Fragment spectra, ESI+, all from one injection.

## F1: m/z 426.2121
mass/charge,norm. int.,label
285.149,0.425,C18H21O3+ (C3H11NO5 lost)
313.144,0.490,C19H21O4+ (C2H11NO4 lost)
331.118,0.600,C18H19O6+ (C3H13NO2 lost)
331.154,0.568,C19H23O5+ (C2H9NO3 lost)
345.133,0.406,
345.170,0.614,C20H25O5+ (CH7NO3 lost)
359.149,0.463,C20H23O6+ (CH9NO2 lost)
363.143,0.540,
373.165,0.708,C21H25O6+ (2 H2O + NH3 lost)
377.122,0.643,
391.137,0.748,
391.176,1.000,C21H27O7+ (H2O + NH3 lost)
409.148,0.654,
409.188,0.476,C21H29O8+ (NH3 lost)
Interpretation: C21H32NO8+; most likely C21H28O8 as [M+NH4]+. No structure assigned. Confidence 0.98. Observed at 6.1 min.

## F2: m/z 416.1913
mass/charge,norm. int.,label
261.113,0.525,
275.128,0.510,C16H19O4+ (C3H11NO5 lost)
289.108,0.583,C16H17O5+ (C3H13NO4 lost)
303.123,0.725,C17H19O5+ (C2H11NO4 lost)
307.118,0.548,C16H19O6+ (C3H11NO3 lost)
321.134,0.834,C17H21O6+ (C2H9NO3 lost)
331.118,0.491,C18H19O6+ (CH11NO3 lost)
335.149,0.496,C18H23O6+ (CH7NO3 lost)
339.144,0.521,C17H23O7+ (C2H7NO2 lost)
349.129,0.872,C18H21O7+ (CH9NO2 lost)
353.160,0.512,C18H25O7+ (CH5NO2 lost)
363.144,0.495,C19H23O7+ (2 H2O + NH3 lost)
367.139,0.713,C18H23O8+ (CH7NO lost)
381.155,1.000,C19H25O8+ (H2O + NH3 lost)
Interpretation: Composition C19H30NO9+; not identified further. Confidence 1.00. Observed at 6.1 min.

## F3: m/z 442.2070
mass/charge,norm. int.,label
241.122,0.418,C16H17O2+
287.128,0.453,
301.144,0.538,C18H21O4+ (C3H11NO5 lost)
315.123,0.469,C18H19O5+ (C3H13NO4 lost)
329.139,0.717,C19H21O5+ (C2H11NO4 lost)
347.112,0.474,
347.150,0.749,C19H23O6+ (C2H9NO3 lost)
361.165,0.561,C20H25O6+ (CH7NO3 lost)
375.145,0.703,C20H23O7+ (CH9NO2 lost)
379.176,0.435,C20H27O7+ (CH5NO2 lost)
389.159,0.635,C21H25O7+ (2 H2O + NH3 lost)
393.156,0.487,C20H25O8+ (CH7NO lost)
407.171,1.000,C21H27O8+ (H2O + NH3 lost)
425.188,0.438,
Interpretation: C21H32NO9+; most likely C21H28O9 as [M+NH4]+. No structure assigned. Confidence 0.99. Observed at 6.1 min.

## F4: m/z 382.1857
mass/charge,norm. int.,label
241.122,0.308,C16H17O2+ (C3H11NO5 lost)
259.133,0.279,C16H19O3+ (C3H9NO4 lost)
269.118,0.281,C17H17O3+ (C2H11NO4 lost)
287.128,0.434,C17H19O4+ (C2H9NO3 lost)
301.144,0.484,C18H21O4+ (CH7NO3 lost)
305.139,0.297,C17H21O5+ (C2H7NO2 lost)
315.123,0.238,C18H19O5+ (CH9NO2 lost)
319.154,0.604,C18H23O5+ (CH5NO2 lost)
329.139,0.443,C19H21O5+ (2 H2O + NH3 lost)
333.134,0.323,C18H21O6+ (CH7NO lost)
347.149,1.000,C19H23O6+ (H2O + NH3 lost)
347.186,0.256,
350.124,0.690,
365.160,0.981,C19H25O7+ (NH3 lost)
Interpretation: C19H28NO7+; most likely C19H24O7 as [M+NH4]+. No structure assigned. Confidence 0.99. Observed at 6.1 min.

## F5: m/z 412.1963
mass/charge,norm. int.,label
229.122,0.256,C15H17O2+ (C5H13NO6 lost)
257.117,0.273,
271.133,0.371,C17H19O3+ (C3H11NO5 lost)
289.143,0.301,C17H21O4+ (C3H9NO4 lost)
299.128,0.430,C18H19O4+ (C2H11NO4 lost)
317.138,0.522,C18H21O5+ (C2H9NO3 lost)
331.154,0.554,
335.149,0.257,C18H23O6+ (C2H7NO2 lost)
345.133,0.428,C19H21O6+ (CH9NO2 lost)
349.165,0.464,C19H25O6+ (CH5NO2 lost)
359.149,0.495,
363.144,0.418,C19H23O7+ (CH7NO lost)
377.159,1.000,C20H25O7+ (H2O + NH3 lost)
395.170,0.701,C20H27O8+ (NH3 lost)
Interpretation: C20H30NO8+; most likely C20H26O8 as [M+NH4]+. No structure assigned. Confidence 0.98. Observed at 6.1 min.

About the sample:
Source given for the study: environmental samples
Instrument: Q Exactive
Preparation in this study: Seawater dissolved organic matter extracted by solid-phase extraction on PPL cartridges; analysed by LC-MS on a Q Exactive.
Material: seawater dissolved organic matter
Setting: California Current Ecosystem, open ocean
Extract: solid-phase extraction, PPL cartridge
Dataset: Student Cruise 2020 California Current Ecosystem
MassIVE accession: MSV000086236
